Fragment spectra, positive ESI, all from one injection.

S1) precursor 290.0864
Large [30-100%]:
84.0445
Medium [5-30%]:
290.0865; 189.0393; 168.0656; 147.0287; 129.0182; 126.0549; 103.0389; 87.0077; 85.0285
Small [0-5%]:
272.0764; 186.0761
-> The ion is C11H16NO8+. Retention 10.0 min.
Fragment ions: m/z 290.0865 C11H16NO8+ precursor; m/z 272.0764 C11H14NO7+ (loss of H2O); m/z 189.0393 C7H9O6+ (loss of C4H7NO2); m/z 186.0761 C8H12NO4+ (loss of C3H4O4); m/z 168.0656 C8H10NO3+ (loss of C3H6O5); m/z 147.0287 C5H7O5+ (loss of C6H9NO3); m/z 129.0182 C5H5O4+ (loss of C6H11NO4); m/z 126.0549 C6H8NO2+ (loss of C5H8O6); m/z 103.0389 C4H7O3+ (loss of C7H9NO5); m/z 87.0077 C3H3O3+; m/z 85.0285 C4H5O2+; m/z 84.0445 C4H6NO+

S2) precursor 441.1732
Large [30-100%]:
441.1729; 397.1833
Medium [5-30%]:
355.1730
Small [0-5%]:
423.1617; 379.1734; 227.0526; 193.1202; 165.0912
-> Ion C19H30NaO10+, likely [M+Na]+ of C19H30O10; structure open. Retention 10.1 min.
Possible structures for C19H30O10 [M+Na]+ (probability): CC(C)C1=CC(OC2OC(COC(=O)CC(=O)O)C(O)C(O)C2O)C(C)(O)CC1, p=0.12; C=CC(C)(O)CCC=C(C)COC1OC(COC(=O)CC(=O)O)C(O)C(O)C1O (in silico), p=0.08; something else, p=0.80
Fragment ions: m/z 441.1729 C19H30NaO10+ precursor; m/z 423.1617 C19H28NaO9+ (loss of H2O); m/z 397.1833 C18H30NaO8+ (loss of CO2); m/z 379.1734 C18H28NaO7+ (loss of CH2O3); m/z 355.1730 C16H28NaO7+ (loss of C3H2O3); m/z 227.0526 C8H12NaO6+; m/z 193.1202 C10H18NaO2+; m/z 165.0912 C10H13O2+

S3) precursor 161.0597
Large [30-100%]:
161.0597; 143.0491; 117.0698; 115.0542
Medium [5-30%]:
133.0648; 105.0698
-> The ion is C10H9O2+. Retention 10.1 min.
Fragment ions: m/z 161.0597 C10H9O2+ precursor; m/z 143.0491 C10H7O+ (loss of H2O); m/z 133.0648 C9H9O+ (loss of CO); m/z 117.0698 C9H9+ (loss of CO2); m/z 115.0542 C9H7+ (loss of CH2O2); m/z 105.0698 C8H9+ (loss of C2O2)

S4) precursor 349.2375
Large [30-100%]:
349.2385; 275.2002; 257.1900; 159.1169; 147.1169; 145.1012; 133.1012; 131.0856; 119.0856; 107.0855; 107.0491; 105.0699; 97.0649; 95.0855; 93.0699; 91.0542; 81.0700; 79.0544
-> The ion is C21H33O4+. Retention 10.1 min.
Possible structures for C21H34O5 [M+H-H2O]+ (probability): CCC=CCC1C(=O)C=CC1CCCCCCCC(=O)OCC(O)CO, p=0.38; something else, p=0.62
Fragment ions: m/z 349.2385 C21H33O4+ precursor; m/z 275.2002 C18H27O2+ (loss of C3H6O2); m/z 257.1900 C18H25O+ (loss of C3H8O3); m/z 159.1169 C12H15+ (loss of C9H18O4); m/z 147.1169 C11H15+; m/z 145.1012 C11H13+; m/z 133.1012 C10H13+; m/z 131.0856 C10H11+; m/z 119.0856 C9H11+; m/z 107.0855 C8H11+; m/z 107.0491 C7H7O+; m/z 105.0699 C8H9+; m/z 97.0649 C6H9O+; m/z 95.0855 C7H11+; m/z 93.0699 C7H9+; m/z 91.0542 C7H7+; m/z 81.0700 C6H9+; m/z 79.0544 C6H7+

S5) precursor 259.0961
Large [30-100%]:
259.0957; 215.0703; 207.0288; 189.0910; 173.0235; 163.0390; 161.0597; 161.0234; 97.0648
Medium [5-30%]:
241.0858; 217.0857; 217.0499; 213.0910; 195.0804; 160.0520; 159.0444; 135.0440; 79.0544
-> The ion is C15H15O4+. Retention 10.1 min.
Fragment ions: m/z 259.0957 C15H15O4+ precursor; m/z 241.0858 C15H13O3+ (loss of H2O); m/z 217.0857 C13H13O3+ (loss of C2H2O); m/z 217.0499 C12H9O4+ (loss of C3H6); m/z 215.0703 C13H11O3+ (loss of C2H4O); m/z 213.0910 C14H13O2+ (loss of CH2O2); m/z 195.0804 C14H11O+ (loss of CH2O2 + H2O); m/z 189.0910 C12H13O2+ (loss of C3H2O2); m/z 163.0390 C9H7O3+ (loss of C6H8O); m/z 161.0597 C10H9O2+ (loss of C5H6O2); m/z 161.0234 C9H5O3+ (loss of C6H10O); m/z 160.0520 C10H8O2+•; m/z 159.0444 C10H7O2+ (loss of C5H8O2); m/z 135.0440 C8H7O2+ (loss of C7H8O2); m/z 97.0648 C6H9O+ (loss of C9H6O3); m/z 79.0544 C6H7+ (loss of C9H8O4)

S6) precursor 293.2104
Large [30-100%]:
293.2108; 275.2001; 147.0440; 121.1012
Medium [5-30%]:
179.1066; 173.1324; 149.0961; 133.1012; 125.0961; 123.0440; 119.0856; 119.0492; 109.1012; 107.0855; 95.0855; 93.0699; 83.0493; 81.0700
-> The ion is C18H29O3+. Retention 10.2 min.
Fragment ions: m/z 293.2108 C18H29O3+ precursor; m/z 275.2001 C18H27O2+ (loss of H2O); m/z 179.1066 C11H15O2+ (loss of C7H14O); m/z 173.1324 C13H17+ (loss of C5H12O3); m/z 149.0961 C10H13O+ (loss of C8H16O2); m/z 147.0440 C9H7O2+ (loss of C9H22O); m/z 133.1012 C10H13+ (loss of C8H16O3); m/z 125.0961 C8H13O+ (loss of C10H16O2); m/z 123.0440 C7H7O2+ (loss of C11H22O); m/z 121.1012 C9H13+ (loss of C9H16O3); m/z 119.0856 C9H11+ (loss of C9H18O3); m/z 119.0492 C8H7O+ (loss of C10H22O2); m/z 109.1012 C8H13+ (loss of C10H16O3); m/z 107.0855 C8H11+ (loss of C10H18O3); m/z 95.0855 C7H11+ (loss of C11H18O3); m/z 93.0699 C7H9+; m/z 83.0493 C5H7O+; m/z 81.0700 C6H9+

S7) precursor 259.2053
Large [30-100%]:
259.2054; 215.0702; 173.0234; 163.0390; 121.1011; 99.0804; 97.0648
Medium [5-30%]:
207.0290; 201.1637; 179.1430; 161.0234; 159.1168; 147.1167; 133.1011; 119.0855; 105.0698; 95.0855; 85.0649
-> The ion is C18H27O+. Retention 10.2 min.
Fragment ions: m/z 259.2054 C18H27O+ precursor; m/z 201.1637 C15H21+ (loss of C3H6O); m/z 179.1430 C12H19O+ (loss of C6H8); m/z 159.1168 C12H15+ (loss of C6H12O); m/z 147.1167 C11H15+ (loss of C7H12O); m/z 133.1011 C10H13+ (loss of C8H14O); m/z 121.1011 C9H13+ (loss of C9H14O); m/z 119.0855 C9H11+ (loss of C9H16O); m/z 105.0698 C8H9+ (loss of C10H18O); m/z 99.0804 C6H11O+ (loss of C12H16); m/z 97.0648 C6H9O+ (loss of C12H18); m/z 95.0855 C7H11+ (loss of C11H16O); m/z 85.0649 C5H9O+ (loss of C13H18)

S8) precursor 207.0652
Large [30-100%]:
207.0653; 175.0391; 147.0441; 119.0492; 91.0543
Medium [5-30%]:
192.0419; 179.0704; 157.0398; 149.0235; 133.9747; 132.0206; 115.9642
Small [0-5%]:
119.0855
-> Putatively Sinapic acid (C11H12O5, [M+H-H2O]+): COc1cc(C=CC(=O)O)cc(OC)c1O. Retention 10.3 min.
Fragment ions: m/z 207.0653 C11H11O4+ precursor; m/z 192.0419 C10H8O4+•; m/z 179.0704 C10H11O3+ (loss of CO); m/z 175.0391 C10H7O3+ (loss of CH4O); m/z 149.0235 C8H5O3+ (loss of C3H6O); m/z 147.0441 C9H7O2+ coumaroyl acylium; m/z 119.0492 C8H7O+ (loss of C3H4O3); m/z 91.0543 C7H7+ benzyl/tropylium

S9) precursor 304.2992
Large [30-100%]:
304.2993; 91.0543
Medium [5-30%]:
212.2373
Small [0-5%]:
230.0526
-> [M]+ of C21H38N: Benzododecinium, CCCCCCCCCCCC[N+](C)(C)Cc1ccccc1, or an isomer much like it. Likely class: Benzene and substituted derivatives. Retention 10.3 min.
Possible structures for C21H38N [M]+ (probability): Benzododecinium, CCCCCCCCCCCC[N+](C)(C)Cc1ccccc1, p=0.95; something else, p=0.05
Fragment ions: m/z 304.2993 C21H38N+ precursor; m/z 212.2373 C14H30N+ (loss of C7H8); m/z 91.0543 C7H7+

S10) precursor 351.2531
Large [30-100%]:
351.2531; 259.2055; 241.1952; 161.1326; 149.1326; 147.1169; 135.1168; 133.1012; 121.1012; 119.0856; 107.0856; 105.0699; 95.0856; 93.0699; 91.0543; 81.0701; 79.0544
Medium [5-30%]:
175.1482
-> The ion is C21H35O4+. Retention 10.3 min.
Fragment ions: m/z 351.2531 C21H35O4+ precursor; m/z 259.2055 C18H27O+ (loss of C3H8O3); m/z 241.1952 C18H25+ (loss of C3H10O4); m/z 175.1482 C13H19+ (loss of C8H16O4); m/z 161.1326 C12H17+ (loss of C9H18O4); m/z 149.1326 C11H17+; m/z 147.1169 C11H15+; m/z 135.1168 C10H15+; m/z 133.1012 C10H13+; m/z 121.1012 C9H13+; m/z 119.0856 C9H11+; m/z 107.0856 C8H11+; m/z 105.0699 C8H9+; m/z 95.0856 C7H11+; m/z 93.0699 C7H9+; m/z 91.0543 C7H7+; m/z 81.0701 C6H9+; m/z 79.0544 C6H7+

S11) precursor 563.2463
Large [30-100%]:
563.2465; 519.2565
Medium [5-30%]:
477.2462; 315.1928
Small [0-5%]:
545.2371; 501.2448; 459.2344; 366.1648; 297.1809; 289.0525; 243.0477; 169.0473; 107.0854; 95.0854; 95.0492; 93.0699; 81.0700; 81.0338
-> Ion C27H40NaO11+, likely [M+Na]+ of C27H40O11; structure open. Retention 10.3 min.
Fragment ions: m/z 563.2465 C27H40NaO11+ precursor; m/z 545.2371 C27H38NaO10+ (loss of H2O); m/z 519.2565 C26H40NaO9+ (loss of CO2); m/z 501.2448 C26H38NaO8+ (loss of CH2O3); m/z 477.2462 C24H38NaO8+ (loss of C3H2O3); m/z 459.2344 C24H36NaO7+ (loss of C3H4O4); m/z 315.1928 C18H28NaO3+; m/z 289.0525 C9H14NaO9+; m/z 243.0477 C8H12NaO7+; m/z 169.0473 C6H10NaO4+; m/z 107.0854 C8H11+; m/z 95.0854 C7H11+; m/z 95.0492 C6H7O+; m/z 93.0699 C7H9+; m/z 81.0700 C6H9+; m/z 81.0338 C5H5O+

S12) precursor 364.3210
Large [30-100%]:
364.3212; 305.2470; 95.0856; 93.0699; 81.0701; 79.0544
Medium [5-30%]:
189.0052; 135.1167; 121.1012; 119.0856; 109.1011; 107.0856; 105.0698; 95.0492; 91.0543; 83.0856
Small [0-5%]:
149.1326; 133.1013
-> Ion C23H42NO2+, likely [M]+ of C23H42NO2; structure open. Retention 10.4 min.
Fragment ions: m/z 364.3212 C23H42NO2+ precursor; m/z 305.2470 C20H33O2+ (loss of C3H9N); m/z 149.1326 C11H17+; m/z 135.1167 C10H15+; m/z 133.1013 C10H13+; m/z 121.1012 C9H13+; m/z 119.0856 C9H11+; m/z 109.1011 C8H13+; m/z 107.0856 C8H11+; m/z 105.0698 C8H9+; m/z 95.0856 C7H11+; m/z 95.0492 C6H7O+; m/z 93.0699 C7H9+; m/z 91.0543 C7H7+; m/z 83.0856 C6H11+; m/z 81.0701 C6H9+; m/z 79.0544 C6H7+

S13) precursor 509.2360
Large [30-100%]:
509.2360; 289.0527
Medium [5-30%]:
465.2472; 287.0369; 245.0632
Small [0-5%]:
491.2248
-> Ion C24H38NaO10+, likely [M+Na]+ of C24H38O10; structure open. Retention 10.4 min.
Fragment ions: m/z 509.2360 C24H38NaO10+ precursor; m/z 491.2248 C24H36NaO9+ (loss of H2O); m/z 465.2472 C23H38NaO8+ (loss of CO2); m/z 289.0527 C9H14NaO9+; m/z 287.0369 C9H12NaO9+; m/z 245.0632 C8H14NaO7+

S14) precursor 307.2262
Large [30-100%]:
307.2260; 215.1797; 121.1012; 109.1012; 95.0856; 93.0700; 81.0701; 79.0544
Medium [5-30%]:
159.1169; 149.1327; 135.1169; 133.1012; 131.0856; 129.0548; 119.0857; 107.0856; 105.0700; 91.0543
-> The ion is C19H31O3+. Retention 10.4 min.
Fragment ions: m/z 307.2260 C19H31O3+ precursor; m/z 215.1797 C16H23+ (loss of C3H8O3); m/z 159.1169 C12H15+ (loss of C7H16O3); m/z 149.1327 C11H17+ (loss of C8H14O3); m/z 135.1169 C10H15+ (loss of C9H16O3); m/z 133.1012 C10H13+ (loss of C9H18O3); m/z 131.0856 C10H11+ (loss of C9H20O3); m/z 129.0548 C6H9O3+ (loss of C13H22); m/z 121.1012 C9H13+ (loss of C10H18O3); m/z 119.0857 C9H11+ (loss of C10H20O3); m/z 109.1012 C8H13+ (loss of C11H18O3); m/z 107.0856 C8H11+; m/z 105.0700 C8H9+; m/z 95.0856 C7H11+; m/z 93.0700 C7H9+; m/z 91.0543 C7H7+; m/z 81.0701 C6H9+; m/z 79.0544 C6H7+

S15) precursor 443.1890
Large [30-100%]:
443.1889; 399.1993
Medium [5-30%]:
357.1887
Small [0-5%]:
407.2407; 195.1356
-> Ion C19H32NaO10+, likely [M+Na]+ of C19H32O10; structure open. Retention 10.4 min.
Fragment ions: m/z 443.1889 C19H32NaO10+ precursor; m/z 399.1993 C18H32NaO8+ (loss of CO2); m/z 357.1887 C16H30NaO7+ (loss of C3H2O3); m/z 195.1356 C10H20NaO2+

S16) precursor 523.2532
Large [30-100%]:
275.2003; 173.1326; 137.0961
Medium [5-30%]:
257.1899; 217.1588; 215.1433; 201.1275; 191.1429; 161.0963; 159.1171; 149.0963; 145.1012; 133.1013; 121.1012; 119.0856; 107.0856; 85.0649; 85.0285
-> The ion is C27H39O10+. Retention 10.4 min.
Fragment ions: m/z 275.2003 C18H27O2+; m/z 257.1899 C18H25O+; m/z 217.1588 C15H21O+; m/z 215.1433 C15H19O+; m/z 201.1275 C14H17O+; m/z 191.1429 C13H19O+; m/z 173.1326 C13H17+; m/z 161.0963 C11H13O+; m/z 159.1171 C12H15+; m/z 149.0963 C10H13O+; m/z 145.1012 C11H13+; m/z 137.0961 C9H13O+; m/z 133.1013 C10H13+; m/z 121.1012 C9H13+; m/z 119.0856 C9H11+; m/z 107.0856 C8H11+; m/z 85.0649 C5H9O+; m/z 85.0285 C4H5O2+

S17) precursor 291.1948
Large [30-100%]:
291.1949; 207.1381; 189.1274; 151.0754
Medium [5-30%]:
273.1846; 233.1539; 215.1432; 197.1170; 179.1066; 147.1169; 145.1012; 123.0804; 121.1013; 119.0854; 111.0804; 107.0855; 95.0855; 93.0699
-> The ion is C18H27O3+. Retention 10.4 min.
Fragment ions: m/z 291.1949 C18H27O3+ precursor; m/z 273.1846 C18H25O2+ (loss of H2O); m/z 233.1539 C15H21O2+ (loss of C3H6O); m/z 215.1432 C15H19O+ (loss of C3H8O2); m/z 207.1381 C13H19O2+ (loss of C5H8O); m/z 197.1170 C11H17O3+ (loss of C7H10); m/z 189.1274 C13H17O+ (loss of C5H10O2); m/z 179.1066 C11H15O2+ (loss of C7H12O); m/z 151.0754 C9H11O2+ (loss of C9H16O); m/z 147.1169 C11H15+ (loss of C7H12O3); m/z 145.1012 C11H13+ (loss of C7H14O3); m/z 123.0804 C8H11O+ (loss of C10H16O2); m/z 121.1013 C9H13+ (loss of C9H14O3); m/z 119.0854 C9H11+ (loss of C9H16O3); m/z 111.0804 C7H11O+ (loss of C11H16O2); m/z 107.0855 C8H11+ (loss of C10H16O3); m/z 95.0855 C7H11+ (loss of C11H16O3); m/z 93.0699 C7H9+ (loss of C11H18O3)

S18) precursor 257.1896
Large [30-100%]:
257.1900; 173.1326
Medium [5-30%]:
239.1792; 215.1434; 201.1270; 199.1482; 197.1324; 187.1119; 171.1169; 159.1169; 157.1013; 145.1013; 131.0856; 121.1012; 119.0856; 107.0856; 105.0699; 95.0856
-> The ion is C18H25O+. Possibly an in-source product of S16. Retention 10.4 min.
Fragment ions: m/z 257.1900 C18H25O+ precursor; m/z 239.1792 C18H23+ (loss of H2O); m/z 215.1434 C15H19O+ (loss of C3H6); m/z 201.1270 C14H17O+ (loss of C4H8); m/z 199.1482 C15H19+ (loss of C3H6O); m/z 197.1324 C15H17+ (loss of C3H8O); m/z 187.1119 C13H15O+ (loss of C5H10); m/z 173.1326 C13H17+ (loss of C5H8O); m/z 171.1169 C13H15+ (loss of C5H10O); m/z 159.1169 C12H15+ (loss of C6H10O); m/z 157.1013 C12H13+ (loss of C6H12O); m/z 145.1013 C11H13+ (loss of C7H12O); m/z 131.0856 C10H11+ (loss of C8H14O); m/z 121.1012 C9H13+ (loss of C9H12O); m/z 119.0856 C9H11+ (loss of C9H14O); m/z 107.0856 C8H11+ (loss of C10H14O); m/z 105.0699 C8H9+ (loss of C10H16O); m/z 95.0856 C7H11+ (loss of C11H14O)

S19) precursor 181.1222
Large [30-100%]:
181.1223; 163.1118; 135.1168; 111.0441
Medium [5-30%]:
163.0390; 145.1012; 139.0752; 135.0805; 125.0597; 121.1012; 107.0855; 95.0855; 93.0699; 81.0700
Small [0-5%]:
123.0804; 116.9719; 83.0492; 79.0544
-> Ion C11H17O2+, likely [M+H]+ of C11H16O2; structure open. Retention 10.5 min.
Fragment ions: m/z 181.1223 C11H17O2+ precursor; m/z 163.1118 C11H15O+ (loss of H2O); m/z 145.1012 C11H13+ (loss of 2 H2O); m/z 139.0752 C8H11O2+ (loss of C3H6); m/z 135.1168 C10H15+ (loss of CH2O2); m/z 135.0805 C9H11O+ (loss of C2H6O); m/z 125.0597 C7H9O2+ (loss of C4H8); m/z 123.0804 C8H11O+ (loss of C3H6O); m/z 121.1012 C9H13+ (loss of C2H4O2); m/z 111.0441 C6H7O2+ (loss of C5H10); m/z 107.0855 C8H11+ (loss of C3H6O2); m/z 95.0855 C7H11+ (loss of C4H6O2); m/z 93.0699 C7H9+ (loss of C4H8O2); m/z 83.0492 C5H7O+ (loss of C6H10O); m/z 81.0700 C6H9+ (loss of C5H8O2); m/z 79.0544 C6H7+ (loss of C5H10O2)

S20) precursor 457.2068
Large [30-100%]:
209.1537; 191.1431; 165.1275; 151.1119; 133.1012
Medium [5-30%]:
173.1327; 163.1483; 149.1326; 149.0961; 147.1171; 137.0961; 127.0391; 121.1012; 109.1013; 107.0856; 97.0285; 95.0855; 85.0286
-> Ion C22H33O10+, likely [M+H]+ of C22H32O10; structure open. Retention 10.5 min.
Possible structures for C22H32O10 [M+H]+ (probability): CC1=CC(=O)CC(C)(C)C1C=CC(C)OC1OC(COC(=O)CC(=O)O)C(O)C(O)C1O (in silico), p=0.14; something else, p=0.86
Fragment ions: m/z 209.1537 C13H21O2+; m/z 191.1431 C13H19O+; m/z 173.1327 C13H17+; m/z 165.1275 C11H17O+; m/z 163.1483 C12H19+; m/z 151.1119 C10H15O+; m/z 149.1326 C11H17+; m/z 149.0961 C10H13O+; m/z 147.1171 C11H15+; m/z 137.0961 C9H13O+; m/z 133.1012 C10H13+; m/z 127.0391 C6H7O3+; m/z 121.1012 C9H13+; m/z 109.1013 C8H13+; m/z 107.0856 C8H11+; m/z 97.0285 C5H5O2+; m/z 95.0855 C7H11+; m/z 85.0286 C4H5O2+

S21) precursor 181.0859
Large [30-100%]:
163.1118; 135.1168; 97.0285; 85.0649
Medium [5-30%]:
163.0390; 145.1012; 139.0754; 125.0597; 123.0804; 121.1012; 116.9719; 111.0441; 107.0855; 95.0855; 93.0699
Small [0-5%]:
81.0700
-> The ion is C10H13O3+. Retention 10.5 min.
Fragment ions: m/z 139.0754 C8H11O2+ (loss of C2H2O); m/z 125.0597 C7H9O2+ (loss of C3H4O); m/z 123.0804 C8H11O+ (loss of C2H2O2); m/z 111.0441 C6H7O2+ (loss of C4H6O); m/z 107.0855 C8H11+ (loss of C2H2O3); m/z 97.0285 C5H5O2+ (loss of C5H8O); m/z 95.0855 C7H11+ (loss of C3H2O3); m/z 93.0699 C7H9+ (loss of C3H4O3); m/z 85.0649 C5H9O+ (loss of C5H4O2); m/z 81.0700 C6H9+ (loss of C4H4O3)

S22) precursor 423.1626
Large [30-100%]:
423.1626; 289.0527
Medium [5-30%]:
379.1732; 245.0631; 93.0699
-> Ion C19H28NaO9+, likely [M+Na]+ of C19H28O9; structure open. Likely class: Prenol lipids. Retention 10.5 min.
Fragment ions: m/z 423.1626 C19H28NaO9+ precursor; m/z 379.1732 C18H28NaO7+ (loss of CO2); m/z 289.0527 C9H14NaO9+ (loss of C10H14); m/z 245.0631 C8H14NaO7+ (loss of C11H14O2); m/z 93.0699 C7H9+

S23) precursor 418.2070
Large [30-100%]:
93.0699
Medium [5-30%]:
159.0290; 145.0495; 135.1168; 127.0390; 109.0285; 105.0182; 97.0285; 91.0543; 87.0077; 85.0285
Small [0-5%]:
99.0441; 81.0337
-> Ion C19H32NO9+, likely [M+NH4]+ of C19H28O9; structure open. Retention 10.5 min.
Fragment ions: m/z 159.0290 C6H7O5+; m/z 145.0495 C6H9O4+; m/z 135.1168 C10H15+; m/z 127.0390 C6H7O3+; m/z 109.0285 C6H5O2+; m/z 105.0182 C3H5O4+; m/z 99.0441 C5H7O2+; m/z 97.0285 C5H5O2+; m/z 93.0699 C7H9+; m/z 91.0543 C7H7+; m/z 87.0077 C3H3O3+; m/z 85.0285 C4H5O2+; m/z 81.0337 C5H5O+

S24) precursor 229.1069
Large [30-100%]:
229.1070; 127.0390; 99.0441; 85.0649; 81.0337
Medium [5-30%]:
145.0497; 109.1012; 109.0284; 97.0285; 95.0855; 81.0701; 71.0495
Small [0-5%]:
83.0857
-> The ion is C11H17O5+. Retention 10.5 min.
Fragment ions: m/z 229.1070 C11H17O5+ precursor; m/z 145.0497 C6H9O4+ (loss of C5H8O); m/z 127.0390 C6H7O3+ (loss of C5H10O2); m/z 109.1012 C8H13+ (loss of C3H4O5); m/z 109.0284 C6H5O2+ (loss of C5H12O3); m/z 99.0441 C5H7O2+ (loss of C6H10O3); m/z 97.0285 C5H5O2+ (loss of C6H12O3); m/z 95.0855 C7H11+ (loss of C4H6O5); m/z 85.0649 C5H9O+ (loss of C6H8O4); m/z 83.0857 C6H11+ (loss of C5H6O5); m/z 81.0701 C6H9+ (loss of C5H8O5); m/z 81.0337 C5H5O+ (loss of C6H12O4); m/z 71.0495 C4H7O+ (loss of C7H10O4)

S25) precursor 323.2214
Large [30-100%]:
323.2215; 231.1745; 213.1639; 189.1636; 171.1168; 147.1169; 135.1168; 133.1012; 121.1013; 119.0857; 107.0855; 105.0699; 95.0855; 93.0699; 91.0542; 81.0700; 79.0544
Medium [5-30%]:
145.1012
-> The ion is C19H31O4+. Retention 10.6 min.
Fragment ions: m/z 323.2215 C19H31O4+ precursor; m/z 231.1745 C16H23O+ (loss of C3H8O3); m/z 213.1639 C16H21+ (loss of C3H10O4); m/z 189.1636 C14H21+ (loss of C5H10O4); m/z 171.1168 C13H15+ (loss of C6H16O4); m/z 147.1169 C11H15+ (loss of C8H16O4); m/z 145.1012 C11H13+ (loss of C8H18O4); m/z 135.1168 C10H15+ (loss of C9H16O4); m/z 133.1012 C10H13+ (loss of C9H18O4); m/z 121.1013 C9H13+; m/z 119.0857 C9H11+; m/z 107.0855 C8H11+; m/z 105.0699 C8H9+; m/z 95.0855 C7H11+; m/z 93.0699 C7H9+; m/z 91.0542 C7H7+; m/z 81.0700 C6H9+; m/z 79.0544 C6H7+

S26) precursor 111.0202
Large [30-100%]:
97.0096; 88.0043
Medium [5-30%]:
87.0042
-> Unassigned. Retention 10.6 min.

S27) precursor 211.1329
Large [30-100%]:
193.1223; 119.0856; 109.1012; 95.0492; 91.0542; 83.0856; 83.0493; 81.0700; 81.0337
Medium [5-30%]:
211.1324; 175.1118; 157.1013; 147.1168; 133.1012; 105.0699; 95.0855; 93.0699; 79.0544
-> The ion is C12H19O3+. Retention 10.6 min.
Fragment ions: m/z 211.1324 C12H19O3+ precursor; m/z 193.1223 C12H17O2+ (loss of H2O); m/z 175.1118 C12H15O+ (loss of 2 H2O); m/z 157.1013 C12H13+ (loss of 3 H2O); m/z 147.1168 C11H15+ (loss of CH2O2 + H2O); m/z 133.1012 C10H13+ (loss of C2H6O3); m/z 119.0856 C9H11+ (loss of C3H8O3); m/z 109.1012 C8H13+ (loss of C4H6O3); m/z 105.0699 C8H9+ (loss of C4H10O3); m/z 95.0855 C7H11+ (loss of C5H8O3); m/z 95.0492 C6H7O+ (loss of C6H12O2); m/z 93.0699 C7H9+ (loss of C5H10O3); m/z 91.0542 C7H7+ (loss of C5H12O3); m/z 83.0856 C6H11+ (loss of C6H8O3); m/z 83.0493 C5H7O+ (loss of C7H12O2); m/z 81.0700 C6H9+ (loss of C6H10O3); m/z 81.0337 C5H5O+ (loss of C7H14O2); m/z 79.0544 C6H7+ (loss of C6H12O3)

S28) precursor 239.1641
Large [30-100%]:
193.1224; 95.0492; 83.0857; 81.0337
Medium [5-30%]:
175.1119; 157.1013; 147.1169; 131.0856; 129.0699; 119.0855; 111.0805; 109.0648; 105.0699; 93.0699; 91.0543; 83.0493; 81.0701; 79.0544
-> Ion C14H23O3+, likely [M+H]+ of C14H22O3; structure open. Retention 10.6 min.
Possible structures for C14H22O3 [M+H]+ (probability): CCOC(=O)CCCCCCCc1ccco1 (in silico), p=0.13; ethyl 7-(2-oxocyclopent-3-en-1-yl)heptanoate, CCOC(=O)CCCCCCC1CC=CC1=O, p=0.03; something else, p=0.84
Fragment ions: m/z 193.1224 C12H17O2+ (loss of C2H6O); m/z 175.1119 C12H15O+ (loss of C2H8O2); m/z 157.1013 C12H13+ (loss of C2H10O3); m/z 147.1169 C11H15+ (loss of C3H8O3); m/z 131.0856 C10H11+ (loss of C4H12O3); m/z 129.0699 C10H9+ (loss of C4H14O3); m/z 119.0855 C9H11+ (loss of C5H12O3); m/z 111.0805 C7H11O+ (loss of C7H12O2); m/z 109.0648 C7H9O+ (loss of C7H14O2); m/z 105.0699 C8H9+ (loss of C6H14O3); m/z 95.0492 C6H7O+ (loss of C8H16O2); m/z 93.0699 C7H9+ (loss of C7H14O3); m/z 91.0543 C7H7+ (loss of C7H16O3); m/z 83.0857 C6H11+ (loss of C8H12O3); m/z 83.0493 C5H7O+ (loss of C9H16O2); m/z 81.0701 C6H9+ (loss of C8H14O3); m/z 81.0337 C5H5O+ (loss of C9H18O2); m/z 79.0544 C6H7+ (loss of C8H16O3)

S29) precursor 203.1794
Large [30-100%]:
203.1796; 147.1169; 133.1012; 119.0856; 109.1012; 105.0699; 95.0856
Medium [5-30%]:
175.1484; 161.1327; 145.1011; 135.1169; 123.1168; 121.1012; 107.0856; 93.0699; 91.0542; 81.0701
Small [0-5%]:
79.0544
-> The ion is C15H23+. Retention 10.6 min.
Fragment ions: m/z 203.1796 C15H23+ precursor; m/z 175.1484 C13H19+ (loss of C2H4); m/z 161.1327 C12H17+ (loss of C3H6); m/z 147.1169 C11H15+ (loss of C4H8); m/z 145.1011 C11H13+ (loss of C4H10); m/z 135.1169 C10H15+ (loss of C5H8); m/z 133.1012 C10H13+ (loss of C5H10); m/z 123.1168 C9H15+ (loss of C6H8); m/z 121.1012 C9H13+ (loss of C6H10); m/z 119.0856 C9H11+ (loss of C6H12); m/z 109.1012 C8H13+ (loss of C7H10); m/z 107.0856 C8H11+ (loss of C7H12); m/z 105.0699 C8H9+ (loss of C7H14); m/z 95.0856 C7H11+ (loss of C8H12); m/z 93.0699 C7H9+ (loss of C8H14); m/z 91.0542 C7H7+ (loss of C8H16); m/z 81.0701 C6H9+ (loss of C9H14); m/z 79.0544 C6H7+ (loss of C9H16)

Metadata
Organism or sample type: Solanum lycopersicum
Mass spectrometer: Q Exactive
Study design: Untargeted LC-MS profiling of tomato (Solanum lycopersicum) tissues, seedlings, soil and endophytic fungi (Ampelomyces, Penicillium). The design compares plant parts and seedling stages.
Material: Seedling
Method: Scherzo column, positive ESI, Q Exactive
Extract: methanol-water (1:1)
Time: 2 days post planting
Title: Tomato Endophyte Positive Mode
Repository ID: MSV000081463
